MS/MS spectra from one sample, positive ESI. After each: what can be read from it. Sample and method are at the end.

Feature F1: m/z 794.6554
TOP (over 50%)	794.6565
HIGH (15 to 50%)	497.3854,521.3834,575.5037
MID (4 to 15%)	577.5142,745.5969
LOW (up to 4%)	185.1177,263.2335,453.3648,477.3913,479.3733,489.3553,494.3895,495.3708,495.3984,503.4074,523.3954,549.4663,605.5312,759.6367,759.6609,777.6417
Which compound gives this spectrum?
Unknown. It comes off at 8.2 min.

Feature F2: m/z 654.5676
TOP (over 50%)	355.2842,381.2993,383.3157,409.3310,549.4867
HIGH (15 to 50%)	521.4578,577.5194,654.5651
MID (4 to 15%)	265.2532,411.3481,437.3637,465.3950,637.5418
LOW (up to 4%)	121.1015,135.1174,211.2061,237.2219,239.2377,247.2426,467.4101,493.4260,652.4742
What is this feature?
Level 3: TG 36:1 | C39H72O6 | [M+NH4]+. It comes off at 8.3 min.

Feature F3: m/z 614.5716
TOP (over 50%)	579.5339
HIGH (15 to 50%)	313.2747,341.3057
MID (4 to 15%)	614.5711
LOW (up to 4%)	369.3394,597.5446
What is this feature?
DG 16:0_18:0, C37H72O5, [M+NH4]+; diacylglycerol by its class-specific fragments. Branching and the place of the chain on the backbone are not determined. It comes off at 8.3 min.

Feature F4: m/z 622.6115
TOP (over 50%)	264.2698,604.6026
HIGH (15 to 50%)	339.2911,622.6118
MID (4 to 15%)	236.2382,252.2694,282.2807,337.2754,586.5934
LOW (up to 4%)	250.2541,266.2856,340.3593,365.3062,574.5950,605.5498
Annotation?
[M+H]+ of Cer 18:1;O2/22:0, C40H79NO3 (rule-based lipid annotation). Double-bond positions are not determined. It comes off at 8.3 min.

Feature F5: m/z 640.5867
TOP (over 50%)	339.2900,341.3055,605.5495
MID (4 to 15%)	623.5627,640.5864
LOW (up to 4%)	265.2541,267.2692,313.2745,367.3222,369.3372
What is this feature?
Peaks explained: 605.5495 C39H73O4+, 341.3055 C21H41O3+, 339.2900 C21H39O3+. Lipid: DG 18:0_18:1 (C39H74O5, [M+NH4]+). Double-bond positions are not determined. It comes off at 8.3 min.

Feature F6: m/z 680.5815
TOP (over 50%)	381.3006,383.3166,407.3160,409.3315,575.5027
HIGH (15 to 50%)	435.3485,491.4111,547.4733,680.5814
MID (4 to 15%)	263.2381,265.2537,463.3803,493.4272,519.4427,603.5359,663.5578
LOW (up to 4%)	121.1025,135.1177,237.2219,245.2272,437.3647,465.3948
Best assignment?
Peaks explained: 575.5027 C37H67O4+, 409.3315 C25H45O4+, 381.3006 C23H41O4+. Level 3: TG 38:2 | C41H74O6 | [M+NH4]+. Only the total of carbons and double bonds is known. It comes off at 8.3 min.

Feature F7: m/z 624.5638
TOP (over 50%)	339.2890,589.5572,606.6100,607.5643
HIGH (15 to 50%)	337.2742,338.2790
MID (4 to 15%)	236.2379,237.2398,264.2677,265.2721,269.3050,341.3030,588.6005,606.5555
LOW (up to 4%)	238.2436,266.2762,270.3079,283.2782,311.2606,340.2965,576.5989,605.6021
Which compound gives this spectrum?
No annotation. It comes off at 8.4 min.

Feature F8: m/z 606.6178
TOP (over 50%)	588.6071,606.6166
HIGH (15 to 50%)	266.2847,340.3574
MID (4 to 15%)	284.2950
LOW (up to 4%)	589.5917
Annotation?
The ion is C40H80NO2+. Likely class: Sphingolipids. Confidence 1.00. It comes off at 8.4 min.

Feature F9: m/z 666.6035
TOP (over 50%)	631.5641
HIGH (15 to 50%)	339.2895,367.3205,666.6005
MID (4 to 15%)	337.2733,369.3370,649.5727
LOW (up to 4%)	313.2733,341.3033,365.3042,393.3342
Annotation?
Lipid: DG 18:1_20:1 (C41H76O5, [M+NH4]+). Double-bond positions are not determined. It comes off at 8.4 min.

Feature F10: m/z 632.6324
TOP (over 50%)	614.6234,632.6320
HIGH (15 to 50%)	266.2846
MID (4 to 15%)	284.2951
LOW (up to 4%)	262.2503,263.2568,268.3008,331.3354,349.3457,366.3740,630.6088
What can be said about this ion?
The ion is C42H82NO2+. Confidence 1.00. It comes off at 8.5 min.

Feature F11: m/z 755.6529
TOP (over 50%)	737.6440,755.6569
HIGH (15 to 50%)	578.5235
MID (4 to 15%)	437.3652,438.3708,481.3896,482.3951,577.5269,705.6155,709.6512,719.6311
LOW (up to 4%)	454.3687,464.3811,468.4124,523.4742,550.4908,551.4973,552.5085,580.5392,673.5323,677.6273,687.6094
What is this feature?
Unknown. It comes off at 8.5 min.

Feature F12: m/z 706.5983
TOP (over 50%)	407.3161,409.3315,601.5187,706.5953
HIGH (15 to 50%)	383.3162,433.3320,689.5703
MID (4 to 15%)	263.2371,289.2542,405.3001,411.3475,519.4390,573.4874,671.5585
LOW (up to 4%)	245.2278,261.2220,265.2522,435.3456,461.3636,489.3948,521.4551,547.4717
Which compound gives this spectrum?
Fragment formulas: 601.5187 C39H69O4+, 409.3315 C25H45O4+, 407.3161 C25H43O4+. Level 3: TG 40:3 | C43H76O6 | [M+NH4]+. Sum composition; the individual chains are not resolved. It comes off at 8.6 min.

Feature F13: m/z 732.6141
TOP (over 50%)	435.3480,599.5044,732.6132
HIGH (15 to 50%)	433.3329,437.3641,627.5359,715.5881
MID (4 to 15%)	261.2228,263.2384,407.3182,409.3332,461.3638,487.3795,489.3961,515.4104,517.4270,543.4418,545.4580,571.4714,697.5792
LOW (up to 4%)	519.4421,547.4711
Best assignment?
triacylglycerol; TG 42:4; C45H78O6; [M+NH4]+. It comes off at 8.6 min.

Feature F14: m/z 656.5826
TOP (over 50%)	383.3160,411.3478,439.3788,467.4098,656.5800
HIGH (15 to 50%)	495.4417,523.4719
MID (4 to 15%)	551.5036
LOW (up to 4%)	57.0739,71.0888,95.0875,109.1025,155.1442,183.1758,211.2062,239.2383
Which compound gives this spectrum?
triacylglycerol; TG 36:0; C39H74O6; [M+NH4]+. Only the total of carbons and double bonds is known. It comes off at 8.6 min.

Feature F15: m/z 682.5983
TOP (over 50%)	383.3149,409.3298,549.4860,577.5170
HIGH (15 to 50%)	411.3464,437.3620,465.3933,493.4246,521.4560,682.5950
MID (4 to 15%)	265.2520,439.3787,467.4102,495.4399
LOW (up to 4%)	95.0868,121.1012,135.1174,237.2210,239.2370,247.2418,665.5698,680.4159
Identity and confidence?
Level 3: TG 38:1 | C41H76O6 | [M+NH4]+. Sum composition; the individual chains are not resolved. It comes off at 8.7 min.

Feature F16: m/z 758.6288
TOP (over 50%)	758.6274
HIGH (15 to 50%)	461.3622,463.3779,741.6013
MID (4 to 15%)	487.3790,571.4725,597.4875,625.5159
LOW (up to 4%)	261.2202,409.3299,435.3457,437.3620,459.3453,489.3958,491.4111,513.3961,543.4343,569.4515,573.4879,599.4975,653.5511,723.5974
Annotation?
Level 3: TG 44:5 | C47H80O6 | [M+NH4]+. It comes off at 8.7 min.

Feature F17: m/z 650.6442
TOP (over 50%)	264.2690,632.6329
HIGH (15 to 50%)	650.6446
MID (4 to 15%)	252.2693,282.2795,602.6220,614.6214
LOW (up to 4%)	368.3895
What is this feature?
Fragment formulas: 632.6329 C42H82NO2+, 614.6214 C42H80NO+, 602.6220 C41H80NO+, 282.2795 C18H36NO+, 264.2690 C18H34N+, 252.2693 C17H34N+. Head-group and chain ions give ceramide: Cer 18:1;O2/24:0, C42H83NO3, [M+H]+. It comes off at 8.8 min.

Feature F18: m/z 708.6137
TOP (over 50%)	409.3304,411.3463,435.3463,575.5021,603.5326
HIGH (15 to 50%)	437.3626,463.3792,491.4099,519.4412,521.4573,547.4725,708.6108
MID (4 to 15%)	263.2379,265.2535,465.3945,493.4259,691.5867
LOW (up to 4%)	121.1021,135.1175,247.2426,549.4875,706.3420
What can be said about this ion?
Fragment formulas: 603.5326 C39H71O4+, 575.5021 C37H67O4+, 409.3304 C25H45O4+. Lipid: TG 40:2 (C43H78O6, [M+NH4]+). Sum composition; the individual chains are not resolved. It comes off at 8.8 min.

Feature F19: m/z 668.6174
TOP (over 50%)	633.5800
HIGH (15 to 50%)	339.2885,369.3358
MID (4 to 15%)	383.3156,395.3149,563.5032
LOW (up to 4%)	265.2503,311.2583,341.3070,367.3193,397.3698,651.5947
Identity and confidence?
Assigned ions: 633.5800 C41H77O4+, 383.3156 C23H43O4+, 369.3358 C23H45O3+, 339.2885 C21H39O3+. Fragments are those of a diacylglycerol. Mass fits DG 18:1_20:0, C41H78O5, as [M+NH4]+. It comes off at 8.8 min.

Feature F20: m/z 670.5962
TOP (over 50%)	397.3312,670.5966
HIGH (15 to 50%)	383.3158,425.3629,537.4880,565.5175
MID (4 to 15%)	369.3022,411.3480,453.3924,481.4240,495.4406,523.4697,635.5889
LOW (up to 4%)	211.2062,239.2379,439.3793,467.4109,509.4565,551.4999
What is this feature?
[M+NH4]+ of TG 37:0, C40H76O6 (rule-based lipid annotation). It comes off at 8.8 min.

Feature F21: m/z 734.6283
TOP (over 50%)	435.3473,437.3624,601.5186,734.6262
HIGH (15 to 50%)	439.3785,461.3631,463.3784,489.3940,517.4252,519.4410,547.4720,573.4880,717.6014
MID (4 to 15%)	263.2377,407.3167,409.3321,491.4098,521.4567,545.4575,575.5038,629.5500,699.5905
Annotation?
[M+NH4]+ of TG 42:3, C45H80O6 (rule-based lipid annotation). It comes off at 8.9 min.

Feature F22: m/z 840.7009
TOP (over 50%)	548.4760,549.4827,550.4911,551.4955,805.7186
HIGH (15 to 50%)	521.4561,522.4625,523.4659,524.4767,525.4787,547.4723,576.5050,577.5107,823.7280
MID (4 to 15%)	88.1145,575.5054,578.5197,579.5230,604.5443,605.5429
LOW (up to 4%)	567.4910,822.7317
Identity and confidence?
Unassigned. It comes off at 8.9 min.

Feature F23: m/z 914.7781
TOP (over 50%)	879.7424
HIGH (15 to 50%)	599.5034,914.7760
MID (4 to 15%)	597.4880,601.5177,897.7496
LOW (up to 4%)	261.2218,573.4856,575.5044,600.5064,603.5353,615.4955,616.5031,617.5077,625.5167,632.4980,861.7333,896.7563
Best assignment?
Fragments: 879.7424 C57H99O6+, 599.5034 C39H67O4+. Ion C57H104NO7+, likely [M+NH4]+ of C57H100O7; structure open. Likely class: Glycerolipids. Confidence 0.98. It comes off at 8.9 min.

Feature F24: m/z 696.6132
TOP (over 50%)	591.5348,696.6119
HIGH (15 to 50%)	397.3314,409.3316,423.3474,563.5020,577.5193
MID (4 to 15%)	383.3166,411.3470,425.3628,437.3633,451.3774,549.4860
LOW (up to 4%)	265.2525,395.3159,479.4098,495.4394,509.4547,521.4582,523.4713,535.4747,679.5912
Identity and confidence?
Peaks explained: 591.5348 C38H71O4+, 577.5193 C37H69O4+, 563.5020 C36H67O4+, 423.3474 C26H47O4+, 409.3316 C25H45O4+, 397.3314 C24H45O4+. Lipid: TG 39:1 (C42H78O6, [M+NH4]+). Sum composition; the individual chains are not resolved. It comes off at 8.9 min.

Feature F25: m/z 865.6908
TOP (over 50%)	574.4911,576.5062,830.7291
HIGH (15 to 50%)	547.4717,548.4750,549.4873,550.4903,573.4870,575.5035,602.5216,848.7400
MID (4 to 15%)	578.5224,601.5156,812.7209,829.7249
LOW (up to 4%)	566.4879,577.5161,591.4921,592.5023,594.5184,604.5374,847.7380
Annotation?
Unknown. It comes off at 8.9 min.

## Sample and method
Organism: Homo sapiens
Method: positive ion mode
Dose: 1 uM
Time: 7 days
Material: white adipose tissue
Title: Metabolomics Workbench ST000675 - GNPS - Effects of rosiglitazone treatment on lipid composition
